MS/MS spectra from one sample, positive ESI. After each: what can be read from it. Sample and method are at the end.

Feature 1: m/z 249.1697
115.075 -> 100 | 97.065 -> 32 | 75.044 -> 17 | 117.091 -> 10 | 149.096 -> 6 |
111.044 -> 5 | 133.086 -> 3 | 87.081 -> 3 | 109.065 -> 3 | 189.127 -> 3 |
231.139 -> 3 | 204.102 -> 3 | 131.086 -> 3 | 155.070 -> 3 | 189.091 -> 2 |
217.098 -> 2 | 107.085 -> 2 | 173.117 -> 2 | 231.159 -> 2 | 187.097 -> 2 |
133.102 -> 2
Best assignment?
Likely formula C12H24O5 ([M+H]+, ion C12H25O5+). (p = 0.98). Elutes at 274 s.

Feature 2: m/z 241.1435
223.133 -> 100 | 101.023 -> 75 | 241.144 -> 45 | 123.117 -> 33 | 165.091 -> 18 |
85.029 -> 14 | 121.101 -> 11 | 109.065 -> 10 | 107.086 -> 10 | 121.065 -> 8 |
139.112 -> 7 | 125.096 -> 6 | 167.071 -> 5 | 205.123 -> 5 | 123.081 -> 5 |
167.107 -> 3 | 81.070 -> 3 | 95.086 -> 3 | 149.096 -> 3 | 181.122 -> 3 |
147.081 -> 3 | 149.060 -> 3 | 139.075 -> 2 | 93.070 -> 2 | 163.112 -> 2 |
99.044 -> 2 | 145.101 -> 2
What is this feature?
Likely formula C13H20O4 ([M+H]+, ion C13H21O4+). (p = 0.95). Elutes at 271 s.

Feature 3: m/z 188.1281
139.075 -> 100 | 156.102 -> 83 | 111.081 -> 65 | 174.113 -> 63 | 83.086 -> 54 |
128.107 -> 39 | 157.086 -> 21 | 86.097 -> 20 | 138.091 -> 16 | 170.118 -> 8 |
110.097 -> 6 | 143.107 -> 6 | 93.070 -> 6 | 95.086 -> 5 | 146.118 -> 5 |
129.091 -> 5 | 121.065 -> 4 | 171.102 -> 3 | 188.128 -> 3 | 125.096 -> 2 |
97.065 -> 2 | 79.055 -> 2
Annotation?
Likely formula C9H17NO3 ([M+H]+, ion C9H18NO3+). Likely class: Fatty Acyls. (p = 0.93). Elutes at 281 s.
Ranked candidates for C9H17NO3 [M+H]+: methyl 8-amino-8-oxooctanoate, COC(=O)CCCCCCC(N)=O: 0.35; 9-amino-9-oxononanoic acid, NC(=O)CCCCCCCC(=O)O: 0.04; other: 0.61

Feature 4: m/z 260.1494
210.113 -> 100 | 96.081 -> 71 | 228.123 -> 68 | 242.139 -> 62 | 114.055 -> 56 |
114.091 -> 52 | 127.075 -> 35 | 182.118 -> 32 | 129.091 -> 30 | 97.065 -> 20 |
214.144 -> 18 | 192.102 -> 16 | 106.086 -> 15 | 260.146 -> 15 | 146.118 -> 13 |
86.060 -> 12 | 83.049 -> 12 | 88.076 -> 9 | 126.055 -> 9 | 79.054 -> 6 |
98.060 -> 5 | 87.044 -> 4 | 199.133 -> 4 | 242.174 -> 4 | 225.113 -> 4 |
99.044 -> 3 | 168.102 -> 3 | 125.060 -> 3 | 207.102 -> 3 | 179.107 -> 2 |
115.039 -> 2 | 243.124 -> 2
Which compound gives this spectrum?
Likely formula C12H21NO5 ([M+H]+, ion C12H22NO5+). Likely class: Fatty Acyls. (p = 0.98). Elutes at 276 s.

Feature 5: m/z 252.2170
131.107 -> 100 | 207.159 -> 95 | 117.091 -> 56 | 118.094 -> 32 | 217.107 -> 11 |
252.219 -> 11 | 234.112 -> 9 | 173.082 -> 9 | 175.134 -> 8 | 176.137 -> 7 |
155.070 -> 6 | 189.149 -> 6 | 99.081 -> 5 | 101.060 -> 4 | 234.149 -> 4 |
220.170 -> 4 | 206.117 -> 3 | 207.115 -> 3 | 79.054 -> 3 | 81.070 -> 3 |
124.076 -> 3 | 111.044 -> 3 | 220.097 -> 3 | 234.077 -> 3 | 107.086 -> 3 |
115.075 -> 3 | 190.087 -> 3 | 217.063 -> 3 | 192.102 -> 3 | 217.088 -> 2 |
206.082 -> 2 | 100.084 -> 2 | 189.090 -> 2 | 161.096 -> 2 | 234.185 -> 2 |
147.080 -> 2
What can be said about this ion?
Likely formula C12H26O4 ([M+NH4]+, ion C12H30NO4+). Likely class: Organooxygen compounds. (p = 0.92). Elutes at 277 s.

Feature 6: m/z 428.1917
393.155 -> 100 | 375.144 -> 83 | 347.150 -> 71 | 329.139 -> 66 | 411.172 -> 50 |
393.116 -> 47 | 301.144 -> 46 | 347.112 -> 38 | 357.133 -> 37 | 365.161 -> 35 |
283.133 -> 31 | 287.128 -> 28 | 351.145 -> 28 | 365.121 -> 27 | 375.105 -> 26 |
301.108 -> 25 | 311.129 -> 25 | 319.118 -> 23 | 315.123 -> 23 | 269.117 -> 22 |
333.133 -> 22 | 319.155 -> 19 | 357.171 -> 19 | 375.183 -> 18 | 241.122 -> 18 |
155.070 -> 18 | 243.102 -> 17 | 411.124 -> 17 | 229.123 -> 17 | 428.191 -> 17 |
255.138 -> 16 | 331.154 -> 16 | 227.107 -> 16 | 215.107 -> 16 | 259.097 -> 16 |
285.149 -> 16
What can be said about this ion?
Likely formula C20H26O9 ([M+NH4]+, ion C20H30NO9+). (p = 0.98). Elutes at 288 s.

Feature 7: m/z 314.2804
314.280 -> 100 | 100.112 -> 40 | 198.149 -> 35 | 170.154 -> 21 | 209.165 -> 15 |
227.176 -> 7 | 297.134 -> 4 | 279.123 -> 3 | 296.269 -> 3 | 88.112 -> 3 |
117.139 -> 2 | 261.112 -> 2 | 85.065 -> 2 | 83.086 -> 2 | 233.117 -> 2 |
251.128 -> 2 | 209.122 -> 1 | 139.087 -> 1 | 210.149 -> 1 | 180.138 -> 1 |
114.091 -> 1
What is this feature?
Likely formula C17H35N3O2 ([M+H]+, ion C17H36N3O2+). (p = 0.97). Elutes at 275 s.
Ranked candidates for C17H35N3O2 [M+H]+: CCCCCNC(=O)CCCCC(=O)NCCCCCCN (in silico): 0.20; other: 0.80

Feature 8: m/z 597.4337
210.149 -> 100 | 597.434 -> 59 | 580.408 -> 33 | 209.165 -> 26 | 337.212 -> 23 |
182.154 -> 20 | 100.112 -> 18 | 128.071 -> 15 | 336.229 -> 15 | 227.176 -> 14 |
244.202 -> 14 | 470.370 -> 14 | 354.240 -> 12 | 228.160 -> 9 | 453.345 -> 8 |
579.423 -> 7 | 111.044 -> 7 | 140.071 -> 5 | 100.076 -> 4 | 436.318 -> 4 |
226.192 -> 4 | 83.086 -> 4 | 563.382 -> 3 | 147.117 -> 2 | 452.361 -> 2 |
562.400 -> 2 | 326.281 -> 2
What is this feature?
Likely formula C30H56N6O6 ([M+H]+, ion C30H57N6O6+). (p = 0.95). Elutes at 273 s.
Ranked candidates for C30H56N6O6 [M+H]+: NC(=O)CCCCC(=O)NCCCCCCNC(=O)CCCCC(=O)NCCCCCCNC(=O)CCCCC(N)=O (in silico): 0.14; other: 0.86

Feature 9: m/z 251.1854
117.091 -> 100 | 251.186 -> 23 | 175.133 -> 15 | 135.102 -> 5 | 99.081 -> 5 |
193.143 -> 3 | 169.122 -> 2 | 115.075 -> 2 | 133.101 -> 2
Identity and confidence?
Likely formula C12H26O5 ([M+H]+, ion C12H27O5+). Likely class: Organooxygen compounds. (p = 0.98). Elutes at 273 s.
Ranked candidates for C12H26O5 [M+H]+: CC(O)COCC(C)OC(C)COCC(C)O: 0.29; Tetrapropylene glycol, CC(O)COC(C)COC(C)COC(C)CO: 0.18; CC(O)COC(C)COCC(C)OCC(C)O: 0.17; 1-[2-[2-(2-hydroxypropoxy)propoxy]propoxy]propan-2-ol, CC(O)COCC(C)OCC(C)OCC(C)O: 0.09; 3-[3-[3-(3-hydroxypropoxy)propoxy]propoxy]propan-1-ol, OCCCOCCCOCCCOCCCO: 0.09; other: 0.18

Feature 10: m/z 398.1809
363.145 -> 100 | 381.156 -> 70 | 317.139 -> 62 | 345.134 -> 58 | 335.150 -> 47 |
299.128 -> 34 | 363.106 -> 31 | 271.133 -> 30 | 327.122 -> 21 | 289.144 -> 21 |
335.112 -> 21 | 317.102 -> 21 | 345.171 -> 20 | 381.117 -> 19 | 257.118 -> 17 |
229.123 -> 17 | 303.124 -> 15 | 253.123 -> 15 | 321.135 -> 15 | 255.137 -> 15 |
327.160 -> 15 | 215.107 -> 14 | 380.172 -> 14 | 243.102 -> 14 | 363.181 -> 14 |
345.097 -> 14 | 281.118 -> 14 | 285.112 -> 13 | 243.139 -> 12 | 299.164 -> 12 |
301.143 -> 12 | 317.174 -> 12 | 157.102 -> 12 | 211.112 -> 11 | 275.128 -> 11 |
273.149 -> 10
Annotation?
Likely formula C19H24O8 ([M+NH4]+, ion C19H28NO8+). (p = 0.98). Elutes at 280 s.

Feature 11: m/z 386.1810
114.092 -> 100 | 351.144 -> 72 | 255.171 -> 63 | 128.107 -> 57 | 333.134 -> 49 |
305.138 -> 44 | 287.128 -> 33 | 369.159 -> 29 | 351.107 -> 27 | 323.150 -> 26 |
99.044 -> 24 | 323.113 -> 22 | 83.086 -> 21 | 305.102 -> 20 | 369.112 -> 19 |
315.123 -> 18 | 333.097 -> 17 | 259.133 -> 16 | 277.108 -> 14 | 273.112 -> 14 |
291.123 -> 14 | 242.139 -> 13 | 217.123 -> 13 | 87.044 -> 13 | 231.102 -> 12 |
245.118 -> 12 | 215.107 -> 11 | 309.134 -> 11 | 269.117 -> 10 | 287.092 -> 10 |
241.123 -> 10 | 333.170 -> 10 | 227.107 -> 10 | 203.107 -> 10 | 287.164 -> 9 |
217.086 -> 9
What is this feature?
The ion is C18H28NO8+. (p = 0.97). Elutes at 272 s.

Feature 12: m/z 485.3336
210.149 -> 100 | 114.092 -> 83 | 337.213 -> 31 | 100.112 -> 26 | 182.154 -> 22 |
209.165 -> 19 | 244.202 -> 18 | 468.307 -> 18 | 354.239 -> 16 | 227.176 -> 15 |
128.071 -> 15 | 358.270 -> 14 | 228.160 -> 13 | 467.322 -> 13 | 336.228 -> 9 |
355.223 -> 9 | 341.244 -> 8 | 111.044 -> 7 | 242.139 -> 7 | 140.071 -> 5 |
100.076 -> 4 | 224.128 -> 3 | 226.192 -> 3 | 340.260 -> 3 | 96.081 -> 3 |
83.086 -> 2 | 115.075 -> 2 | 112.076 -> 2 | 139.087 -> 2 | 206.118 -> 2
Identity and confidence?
No confident match or formula. Elutes at 274 s.

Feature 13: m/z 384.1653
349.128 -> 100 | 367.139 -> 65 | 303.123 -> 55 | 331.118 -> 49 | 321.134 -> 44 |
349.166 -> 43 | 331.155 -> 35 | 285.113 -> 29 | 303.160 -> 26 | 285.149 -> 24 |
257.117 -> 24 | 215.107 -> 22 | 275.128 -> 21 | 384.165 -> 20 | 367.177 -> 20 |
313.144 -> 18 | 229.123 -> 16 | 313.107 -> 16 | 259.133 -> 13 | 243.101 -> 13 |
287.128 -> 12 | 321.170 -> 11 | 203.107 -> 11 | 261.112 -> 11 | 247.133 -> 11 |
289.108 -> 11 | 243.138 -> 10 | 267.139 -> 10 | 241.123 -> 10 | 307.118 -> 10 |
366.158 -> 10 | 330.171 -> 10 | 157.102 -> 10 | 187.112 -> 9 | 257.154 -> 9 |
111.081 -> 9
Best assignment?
The ion is C18H26NO8+. (p = 1.00). Elutes at 276 s.

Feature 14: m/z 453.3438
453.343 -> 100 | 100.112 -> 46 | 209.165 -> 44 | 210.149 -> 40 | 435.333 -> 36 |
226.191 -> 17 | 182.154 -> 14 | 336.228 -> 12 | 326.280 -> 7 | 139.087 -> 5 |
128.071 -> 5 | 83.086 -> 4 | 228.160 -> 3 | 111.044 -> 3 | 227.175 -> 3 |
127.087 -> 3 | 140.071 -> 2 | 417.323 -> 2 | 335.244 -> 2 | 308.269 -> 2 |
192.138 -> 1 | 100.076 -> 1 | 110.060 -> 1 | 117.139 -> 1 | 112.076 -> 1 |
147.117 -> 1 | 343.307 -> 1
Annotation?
The ion is C24H45N4O4+. Likely class: Lactams. (p = 1.00). Elutes at 280 s.

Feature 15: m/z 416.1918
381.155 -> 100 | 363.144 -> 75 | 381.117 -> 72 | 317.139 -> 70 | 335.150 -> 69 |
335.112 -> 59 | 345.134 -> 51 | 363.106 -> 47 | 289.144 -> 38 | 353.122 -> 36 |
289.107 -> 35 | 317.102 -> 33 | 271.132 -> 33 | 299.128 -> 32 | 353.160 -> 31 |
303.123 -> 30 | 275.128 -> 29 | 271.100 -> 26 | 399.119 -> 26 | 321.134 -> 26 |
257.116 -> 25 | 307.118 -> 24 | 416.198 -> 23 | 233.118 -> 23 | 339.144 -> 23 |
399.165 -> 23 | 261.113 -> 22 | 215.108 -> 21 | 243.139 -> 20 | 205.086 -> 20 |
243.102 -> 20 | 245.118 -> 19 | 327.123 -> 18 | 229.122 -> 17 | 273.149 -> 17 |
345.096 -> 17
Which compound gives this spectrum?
Likely formula C19H26O9 ([M+NH4]+, ion C19H30NO9+). (p = 0.96). Elutes at 279 s.

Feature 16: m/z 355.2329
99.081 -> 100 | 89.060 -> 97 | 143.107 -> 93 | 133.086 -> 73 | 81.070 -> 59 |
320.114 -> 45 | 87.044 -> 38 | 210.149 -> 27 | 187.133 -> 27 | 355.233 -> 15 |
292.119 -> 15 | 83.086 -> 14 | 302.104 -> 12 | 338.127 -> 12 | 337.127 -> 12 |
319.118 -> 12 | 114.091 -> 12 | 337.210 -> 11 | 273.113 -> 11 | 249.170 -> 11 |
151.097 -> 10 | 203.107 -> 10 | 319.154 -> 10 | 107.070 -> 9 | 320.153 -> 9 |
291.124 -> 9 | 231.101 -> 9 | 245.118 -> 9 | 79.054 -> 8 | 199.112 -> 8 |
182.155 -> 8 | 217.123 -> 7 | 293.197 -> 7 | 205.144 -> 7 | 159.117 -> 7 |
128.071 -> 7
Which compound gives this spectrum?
Likely formula C16H34O8 ([M+H]+, ion C16H35O8+). (p = 0.95). Elutes at 273 s.

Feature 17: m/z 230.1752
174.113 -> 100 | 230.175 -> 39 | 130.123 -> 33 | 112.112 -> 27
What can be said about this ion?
The ion is C12H24NO3+. Likely class: Piperidines. (p = 1.00). Elutes at 286 s.

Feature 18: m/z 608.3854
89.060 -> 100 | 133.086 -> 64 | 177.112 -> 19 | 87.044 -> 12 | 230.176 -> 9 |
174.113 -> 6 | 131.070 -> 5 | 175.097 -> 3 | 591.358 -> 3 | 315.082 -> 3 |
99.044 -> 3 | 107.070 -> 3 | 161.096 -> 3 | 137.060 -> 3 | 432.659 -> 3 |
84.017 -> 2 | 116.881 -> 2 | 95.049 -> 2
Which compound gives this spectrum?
C26H54O14, seen as [M+NH4]+; assigned to HO-PEG13-OH, OCCOCCOCCOCCOCCOCCOCCOCCOCCOCCOCCOCCOCCO. Likely class: Organooxygen compounds. (p = 0.95). Elutes at 280 s.
Ranked candidates for C26H54O14 [M+NH4]+: HO-PEG13-OH, OCCOCCOCCOCCOCCOCCOCCOCCOCCOCCOCCOCCOCCO: 0.95; other: 0.05

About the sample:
Source given for the study: environmental samples
Acquired on: Q Exactive
Run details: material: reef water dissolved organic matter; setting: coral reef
Study: Moorea2021 Diel PearlJam Recharge
Accession: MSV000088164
